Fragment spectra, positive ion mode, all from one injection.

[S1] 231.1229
87.044	100	C4H7O2+
231.123	51	C11H19O5+ precursor
115.039	45	C5H7O3+
173.081	42	C8H13O4+
137.060	35	C8H9O2+
155.070	25	C8H11O3+
109.065	22	C7H9O+
113.060	22	C6H9O2+
213.112	19	C11H17O4+
81.070	18	C6H9+
-> The ion is C11H19O5+. tR 4.1 min.
Candidates for C11H18O5 [M+H]+, with the chance of each: 0.08 CC1(C)OCC2OC3OC(C)(C)OC3C2O1; 0.06 CC1(C)OCC(C2OC(C)(C)OC2C=O)O1; 0.06 CC1(C)OC2COC3OC(C)(C)OC3C2O1; 0.80 none of these

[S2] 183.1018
123.080	100	C8H11O+
151.075	43	C9H11O2+
95.086	31	C7H11+
105.070	23	C8H9+
113.964	22
131.974	13
79.054	11	C6H7+
159.969	7
67.054	7	C5H7+
72.937	6
-> The ion is C10H15O3+. Possibly formed in the source. tR 4.1 min.

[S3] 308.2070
159.065	100	C7H11O4+
113.060	39	C6H9O2+
245.139	28	C12H21O5+
105.091	17	C5H13O2+
141.055	15	C7H9O3+
71.049	11	C4H7O+
227.128	11	C12H19O4+
123.044	9	C7H7O2+
69.070	7	C5H9+
87.080	7	C5H11O+
-> C14H30NO6+; most likely C14H26O6 as [M+NH4]+. No structure assigned. tR 4.2 min.

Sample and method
Organism or sample type: Mus musculus
Acquired on: Q Exactive
Study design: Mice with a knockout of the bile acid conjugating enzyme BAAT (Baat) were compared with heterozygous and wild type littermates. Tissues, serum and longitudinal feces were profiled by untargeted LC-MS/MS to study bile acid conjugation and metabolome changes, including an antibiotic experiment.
Extract: 70% methanol
Material: blood serum
Data set: BAAT knockout mouse metabolome
Keywords: Mouse, bile acid, BAAT
Repository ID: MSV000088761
